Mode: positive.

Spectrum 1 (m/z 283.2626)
81.0696|30[C6H9+] 83.0850|53[C6H11+] 85.1010|29[C6H13+] 97.1007|37[C7H13+] 111.1178|33
125.0959|35[C8H13O+] 135.1175|46[C10H15+] 139.1115|36[C9H15O+] 149.1313|39[C11H17+] 153.1272|31[C10H17O+]
163.1477|28 167.1417|27[C11H19O+] 181.1560|39 247.2422|100[C18H31+] 248.2440|30
265.2523|73[C18H33O+] 266.2589|38 283.2607|27[C18H35O2+ precursor]
Interpretation: The ion is C18H35O2+. Confidence 1.00. Observed at 6.4 min.

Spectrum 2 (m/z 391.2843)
145.1008|17[C11H13+] 147.1162|6 149.1323|7[C11H17+] 159.1182|8 199.1492|7
201.1623|6[C15H21+] 213.1645|8[C16H21+] 215.1775|6 245.1544|6[C16H21O2+] 309.2579|61[C23H33+]
310.2613|15 337.2520|23[C24H33O+] 338.2552|6 355.2632|83[C24H35O2+] 356.2661|20
373.2736|100[C24H37O3+] 374.2771|27 391.2835|19[C24H39O4+ precursor]
Interpretation: C24H38O4, [M+H]+: 12-Ketolithocholic acid or an isomer (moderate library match). CC(CCC(=O)O)C1CCC2C3CCC4CC(O)CCC4(C)C3CC(=O)C12C. Belongs to Lipids and lipid-like molecules > Steroids and steroid derivatives. Observed at 5.1 min.

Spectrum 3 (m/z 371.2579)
145.1016|16[C11H13+] 147.1168|52[C11H15+] 148.1184|7 157.0992|11 159.1181|10
161.1309|16 165.1270|7[C11H17O+] 173.1321|10[C13H17+] 197.1308|10 199.1490|15[C15H19+]
201.1619|9 213.1627|7[C16H21+] 307.2419|14[C23H31+] 325.2528|100[C23H33O+] 326.2547|28
353.2474|29[C24H33O2+] 354.2529|7 371.2591|97[C24H35O3+ precursor]
Interpretation: The ion is C24H35O3+. Confidence 1.00. Observed at 5.1 min.

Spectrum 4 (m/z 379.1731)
79.0570|7 93.0692|9[C7H9+] 121.1003|58[C9H13+] 159.1138|4 177.1296|14
178.1349|5 182.1279|5 195.1349|4[C10H20NaO2+] 207.0956|6 237.1496|32
238.1612|10 241.1504|7 261.1418|5 301.1653|34[C15H25O6+] 319.1471|22
320.1577|11[C16H25NaO5+•] 377.2467|5 379.1738|100[C18H28NaO7+ precursor]
Interpretation: Likely formula C18H28O7 ([M+Na]+, ion C18H28NaO7+). Likely class: Carboxylic acids and derivatives. Confidence 0.93. Observed at 4.6 min.

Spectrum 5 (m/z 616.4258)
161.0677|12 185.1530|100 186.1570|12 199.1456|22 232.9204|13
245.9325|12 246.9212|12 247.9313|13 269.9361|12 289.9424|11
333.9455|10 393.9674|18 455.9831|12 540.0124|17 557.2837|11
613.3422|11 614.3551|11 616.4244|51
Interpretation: Not annotated. Observed at 5.3 min.

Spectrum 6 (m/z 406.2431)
81.0734|2 83.0882|3 93.0699|12[C7H9+] 105.0434|3 105.0716|4
107.0843|13[C8H11+] 121.1011|8[C9H13+] 149.1320|100[C11H17+] 150.1353|10 189.1610|6
207.1656|3 209.1499|5 269.1761|8 327.2154|3 329.1953|52[C17H29O6+]
330.1987|3 349.1927|3 404.2572|4
Interpretation: Likely formula C19H32O8 ([M+NH4]+, ion C19H36NO8+). Confidence 0.97. Observed at 5.2 min.

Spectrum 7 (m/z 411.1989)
79.0554|1 85.1054|1 93.0695|2[C7H9+] 95.0830|1 107.0834|3
119.0858|1[C9H11+] 121.1029|1 149.1325|19[C11H17+] 185.1269|1 209.1557|1
289.1646|1[C14H25O6+] 291.1546|3[C15H24NaO4+] 292.1559|1 349.1956|2 351.1768|11[C17H28NaO6+]
352.1767|1 409.2200|13 411.1995|100[C19H32NaO8+ precursor]
Interpretation: Likely formula C19H32O8 ([M+Na]+, ion C19H32NaO8+). Likely class: Carboxylic acids and derivatives. Confidence 0.96. Observed at 5.2 min.

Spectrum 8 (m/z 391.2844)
109.1019|5 145.1006|18[C11H13+] 149.1348|5 159.1142|7 199.1490|8
201.1634|7[C15H21+] 213.1611|9 215.1778|14[C16H23+] 245.1510|5 309.2570|71[C23H33+]
310.2607|14 337.2510|25[C24H33O+] 338.2570|6 355.2626|82[C24H35O2+] 356.2661|24
373.2729|100[C24H37O3+] 374.2749|23 391.2861|29[C24H39O4+ precursor]
Interpretation: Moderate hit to 12-Ketolithocholic acid, C(CC(=O)O)C(C)C1CCC2C3CCC4CC(O)CCC4(C)C3CC(=O)C12C; C24H38O4 as [M+H]+. The formula is firmer than the structure. (Steroids and steroid derivatives). Observed at 5.1 min.

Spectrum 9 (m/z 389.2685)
119.0860|3 133.1004|3 145.1010|6[C11H13+] 147.1167|14[C11H15+] 159.1168|3
197.1304|3 199.1481|5[C15H19+] 211.1489|4[C16H19+] 213.1618|4 307.2419|5[C23H31+]
325.2524|37[C23H33O+] 326.2558|7 335.2360|5[C24H31O+] 353.2488|16[C24H33O2+] 354.2512|3
371.2579|100[C24H35O3+] 372.2614|23 389.2675|8[C24H37O4+ precursor]
Interpretation: The ion is C24H37O4+. Likely class: Steroids and steroid derivatives. Confidence 1.00. Observed at 5.1 min.

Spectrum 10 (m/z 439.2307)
79.0531|1[C6H7+] 81.0693|2[C6H9+] 107.0837|1 119.8470|1 121.1015|4[C9H13+]
177.1634|5[C13H21+] 178.1639|1 199.1665|2 201.1600|1 259.1664|2[C15H24NaO2+]
319.1908|9[C19H27O4+] 320.1910|2 377.2297|2[C20H34NaO5+] 379.2106|14 381.2198|1
437.1842|1 437.2488|10 439.2300|100[C21H36NaO8+ precursor]
Interpretation: Likely formula C21H36O8 ([M+Na]+, ion C21H36NaO8+). Likely class: Carboxylic acids and derivatives. Confidence 0.96. Observed at 5.7 min.

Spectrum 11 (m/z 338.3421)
83.0864|3[C6H11+] 97.1010|7[C7H13+] 100.0750|3[C5H10NO+] 111.0811|3[C7H11O+] 111.1174|6[C8H15+]
114.0912|3[C6H12NO+] 121.1002|4[C9H13+] 125.0967|4[C8H13O+] 125.1330|3[C9H17+] 142.1212|3
198.1855|3[C12H24NO+] 212.1997|3[C13H26NO+] 226.2126|3 254.2468|3[C16H32NO+] 303.3050|6[C22H39+]
321.3164|15[C22H41O+] 322.3199|4 338.3416|100[C22H44NO+ precursor]
Interpretation: Likely formula C22H43NO ([M+H]+, ion C22H44NO+). Likely class: Fatty Acyls. Confidence 0.95. Observed at 8.3 min.

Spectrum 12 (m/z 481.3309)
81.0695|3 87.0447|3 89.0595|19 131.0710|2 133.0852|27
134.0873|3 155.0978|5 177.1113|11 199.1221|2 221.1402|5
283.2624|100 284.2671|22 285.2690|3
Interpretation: Not annotated. Observed at 7.3 min.

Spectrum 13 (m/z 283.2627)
83.0850|27[C6H11+] 85.1005|19[C6H13+] 95.0849|23[C7H11+] 97.1005|33[C7H13+] 111.0805|18[C7H11O+]
111.1164|20[C8H15+] 135.1161|31[C10H15+] 139.1108|25[C9H15O+] 149.1310|29 153.1269|26[C10H17O+]
163.1470|24 181.1579|20[C12H21O+] 195.1743|22[C13H23O+] 247.2411|65[C18H31+] 248.2432|17
265.2529|100[C18H33O+] 266.2551|23 283.2615|27[C18H35O2+ precursor]
Interpretation: The ion is C18H35O2+. Confidence 1.00. Observed at 6.4 min.

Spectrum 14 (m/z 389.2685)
145.0999|7[C11H13+] 147.1165|13[C11H15+] 161.1318|3 185.1321|3 197.1308|3
199.1483|5[C15H19+] 211.1485|3 213.1649|5 307.2420|5[C23H31+] 325.2520|42[C23H33O+]
326.2557|9 335.2361|6[C24H31O+] 353.2478|19[C24H33O2+] 354.2521|4 371.2574|100[C24H35O3+]
372.2603|22 373.2644|3 389.2679|8[C24H37O4+ precursor]
Interpretation: The ion is C24H37O4+. Likely class: Steroids and steroid derivatives. Confidence 1.00. Observed at 5.1 min.

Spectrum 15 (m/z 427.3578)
111.0796|82[C7H11O+] 112.0819|14 119.0863|9[C9H11+] 135.1174|13[C10H15+] 161.1320|16[C12H17+]
175.1461|21 177.1643|13[C13H21+] 189.1638|15[C14H21+] 193.1599|18 219.1716|15
233.1910|21[C16H25O+] 369.3161|36[C26H41O+] 370.3174|9 385.1738|10 391.3374|9[C29H43+]
409.3439|31[C29H45O+] 410.3553|15[C29H46O+•] 427.3581|100[C29H47O2+ precursor]
Interpretation: Tentative composition C29H47O2+. Confidence 0.65. Observed at 6.0 min.

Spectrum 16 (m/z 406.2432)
79.0507|4 81.0701|6[C6H9+] 93.0688|10[C7H9+] 95.0841|3 107.0854|28[C8H11+]
121.1021|10 149.1321|100[C11H17+] 150.1316|5 189.1586|4 268.2015|4
269.1756|15[C15H25O4+] 288.1640|3 289.1743|3 327.2275|4 329.1941|84[C17H29O6+]
330.2045|12 351.2660|3 406.2404|6[C19H36NO8+ precursor]
Interpretation: Likely formula C19H32O8 ([M+NH4]+, ion C19H36NO8+). Likely class: Carboxylic acids and derivatives. Confidence 0.96. Observed at 5.2 min.

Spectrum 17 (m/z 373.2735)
95.0846|8[C7H11+] 106.0724|7 119.0891|7 121.0995|8 149.1309|8
171.1165|7[C13H15+] 201.1645|7[C15H21+] 213.1642|8[C16H21+] 227.1801|11[C17H23+] 241.1769|8
247.1658|8 319.2372|8 337.2522|46[C24H33O+] 355.2613|100[C24H35O2+] 356.2627|18
371.1630|41 371.3328|7 373.2730|53[C24H37O3+ precursor]
Interpretation: The ion is C24H37O3+. Confidence 1.00. Observed at 5.4 min.

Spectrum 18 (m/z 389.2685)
119.0853|4 145.1010|6[C11H13+] 147.1163|17[C11H15+] 159.1165|3 161.1317|3
165.1263|3 199.1496|5 213.1630|5[C16H21+] 307.2419|6[C23H31+] 325.2523|44[C23H33O+]
326.2554|9 335.2359|8[C24H31O+] 353.2468|17[C24H33O2+] 354.2518|5 371.2572|100[C24H35O3+]
372.2610|21 373.2637|3 389.2679|8[C24H37O4+ precursor]
Interpretation: The ion is C24H37O4+. Likely class: Steroids and steroid derivatives. Confidence 1.00. Observed at 5.1 min.

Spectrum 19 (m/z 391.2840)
121.1002|7 145.1004|22[C11H13+] 149.1313|7[C11H17+] 171.1371|11 199.1487|8[C15H19+]
201.1627|11[C15H21+] 213.1641|6[C16H21+] 215.1765|8 227.1775|6 309.2563|68[C23H33+]
310.2628|12 319.2401|5[C24H31+] 337.2523|21[C24H33O+] 355.2628|89[C24H35O2+] 356.2657|22
373.2728|100[C24H37O3+] 374.2770|22 391.2842|28[C24H39O4+ precursor]
Interpretation: C24H38O4, [M+H]+: 12-Ketolithocholic acid or an isomer (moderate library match). CC(CCC(=O)O)C1CCC2C3CCC4CC(O)CCC4(C)C3CC(=O)C12C. Compound class: Lipids and lipid-like molecules / Steroids and steroid derivatives. Observed at 5.0 min.

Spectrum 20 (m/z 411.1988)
93.0710|1 105.0703|1 107.0837|4 121.1023|3 133.1006|1
149.1324|19[C11H17+] 150.1353|1 161.0944|1 231.1369|1 289.1781|1
291.1544|3[C15H24NaO4+] 291.1945|1 329.1969|2[C17H29O6+] 351.1778|12[C17H28NaO6+] 352.1794|2
405.1659|1 409.2186|9 411.1988|100[C19H32NaO8+ precursor]
Interpretation: Likely formula C19H32O8 ([M+Na]+, ion C19H32NaO8+). Likely class: Carboxylic acids and derivatives. Confidence 0.98. Observed at 5.2 min.

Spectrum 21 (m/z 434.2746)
79.0537|14[C6H7+] 81.0695|27[C6H9+] 95.0855|41[C7H11+] 107.0839|23 109.0946|12
121.1005|56[C9H13+] 135.1169|21[C10H15+] 177.1628|100[C13H21+] 178.1696|22 235.2048|12[C16H27O+]
237.1830|24[C15H25O2+] 238.1911|11 297.2047|71[C17H29O4+] 355.2464|20[C20H35O5+] 357.2292|98
358.2326|24 377.2393|12 379.2128|14
Interpretation: Likely formula C21H36O8 ([M+NH4]+, ion C21H40NO8+). Likely class: Carboxylic acids and derivatives. Confidence 0.96. Observed at 5.7 min.
Possible structures for C21H36O8 [M+NH4]+ (probability): [7-acetyloxy-4,4-bis(3-acetyloxypropyl)heptyl] acetate, CC(=O)OCCCC(CCCOC(C)=O)(CCCOC(C)=O)CCCOC(C)=O 0.07 | [(2S,3S,4R)-2,3,4-triacetyloxytridecyl] acetate, CCCCCCCCCC(OC(C)=O)C(OC(C)=O)C(COC(C)=O)OC(C)=O 0.05 | not listed 0.88

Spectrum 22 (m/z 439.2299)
93.0673|1 107.0856|2[C8H11+] 121.0993|2 135.1161|2[C10H15+] 177.1651|4
178.1698|1 195.1727|1 199.1659|4 259.1671|2[C15H24NaO2+] 317.2086|1
319.1879|7 377.2279|2[C20H34NaO5+] 379.2097|13 380.2133|5 423.3302|1
437.1930|3 437.2487|6 439.2295|100[C21H36NaO8+ precursor]
Interpretation: Likely formula C21H36O8 ([M+Na]+, ion C21H36NaO8+). Likely class: Carboxylic acids and derivatives. Confidence 0.97. Observed at 5.7 min.

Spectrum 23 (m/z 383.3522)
81.0682|8 86.0986|5 87.0456|5 97.1022|8 107.0824|6
109.1008|100[C8H13+] 116.0669|6 123.1189|9 127.1100|21 131.0687|5
142.1287|8 163.0958|5 211.0082|9 263.2787|5 294.3079|5
323.2900|5 337.2827|7 338.3386|23
Interpretation: The ion is C24H47O3+. Confidence 0.93. Observed at 7.8 min.

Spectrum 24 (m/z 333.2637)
81.0691|19[C6H9+] 113.0953|14[C7H13O+] 127.1103|22 135.1183|13 149.0930|6
153.1266|18[C10H17O+] 155.1069|7[C9H15O2+] 161.1342|8 169.1223|9[C10H17O2+] 183.1370|10[C11H19O2+]
187.1311|11 199.1351|10 201.1469|10[C11H21O3+] 202.1505|8 261.2227|9
279.2318|100[C18H31O2+] 280.2322|17 297.2402|20[C18H33O3+]
Interpretation: Likely formula C18H36O5 ([M+H]+, ion C18H37O5+). Likely class: Fatty Acyls. Confidence 0.94. Observed at 4.7 min.
Possible structures for C18H36O5 [M+H]+ (probability): 10,11,12-trihydroxyoctadecanoic acid, CCCCCCC(O)C(O)C(O)CCCCCCCCC(=O)O 0.09 | 9,11,12-trihydroxyoctadecanoic acid, CCCCCCC(O)C(O)CC(O)CCCCCCCC(=O)O 0.04 | 9,10,12-trihydroxyoctadecanoic acid, CCCCCCC(O)CC(O)C(O)CCCCCCCC(=O)O 0.04 | Isophloionolic acid, O=C(O)CCCCCCCC(O)C(O)CCCCCCCCO 0.03 | not listed 0.80

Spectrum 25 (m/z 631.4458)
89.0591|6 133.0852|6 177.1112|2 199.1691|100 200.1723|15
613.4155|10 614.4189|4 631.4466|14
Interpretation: No confident match or formula. Observed at 5.6 min.

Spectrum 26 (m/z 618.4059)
133.0858|13[C6H13O3+] 143.1063|86[C8H15O2+] 144.1110|7 212.9149|7 245.9357|11
247.9330|8 267.9395|7 269.9357|8 287.9458|12 289.9422|7
393.9729|11 455.9883|7 475.9956|15 477.9898|11 540.0067|21
558.0154|10 601.3820|32[C28H57O13+] 618.4071|100[C28H60NO13+ precursor]
Interpretation: Likely formula C28H56O13 ([M+NH4]+, ion C28H60NO13+). Confidence 0.99. Observed at 4.3 min.
Possible structures for C28H56O13 [M+NH4]+ (probability): CCCCCC(=O)OCCOCCOCCOCCOCCOCCOCCOCCOCCOCCOCCO 0.50 | CCC(C)(C)C(=O)OCCOCCOCCOCCOCCOCCOCCOCCOCCOCCOCCO 0.10 | not listed 0.40

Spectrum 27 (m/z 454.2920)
98.9853|8 128.0364|5 198.1255|6[C7H21NO3P+] 213.0526|5[C6H14O6P+] 274.2378|5[C15H32NO3+]
275.2047|7 282.2789|11[C18H36NO+] 313.2749|100[C19H37O3+] 314.2748|19 327.2756|5
339.1471|10 392.2009|8 393.2359|11 436.2771|20 437.2806|9
451.2315|11 452.2296|14 454.2922|63[C21H45NO7P+ precursor]
Interpretation: Fragments are those of a lysophosphatidylethanolamine. Mass fits LPE 16:0, C21H44NO7P, as [M+H]+. Branching and the place of the chain on the backbone are not determined. Observed at 5.8 min.

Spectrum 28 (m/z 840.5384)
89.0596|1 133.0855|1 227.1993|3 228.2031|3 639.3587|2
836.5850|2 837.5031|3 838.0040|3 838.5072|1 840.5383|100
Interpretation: No confident match or formula. Observed at 6.2 min.

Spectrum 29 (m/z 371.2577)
119.0857|10[C9H11+] 145.1003|21[C11H13+] 147.1166|48[C11H15+] 159.1157|9[C12H15+] 161.1329|9[C12H17+]
171.1201|6 173.1314|7[C13H17+] 199.1479|15[C15H19+] 211.1490|9[C16H19+] 213.1627|12[C16H21+]
243.1360|7[C16H19O2+] 245.1499|5 307.2395|7[C23H31+] 325.2513|59[C23H33O+] 326.2553|18
335.2359|11[C24H31O+] 353.2485|29[C24H33O2+] 371.2573|100[C24H35O3+ precursor]
Interpretation: The ion is C24H35O3+. Likely class: Steroids and steroid derivatives. Confidence 1.00. Observed at 5.1 min.

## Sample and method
Organism or sample type: Homo sapiens
Acquired on: maXis impact HD
Material: stool (fecal swab)
Method: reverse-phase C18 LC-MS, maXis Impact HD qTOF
Extract: 90% ethanol-water
Study: American Gut Phase 1 - Metabolomics
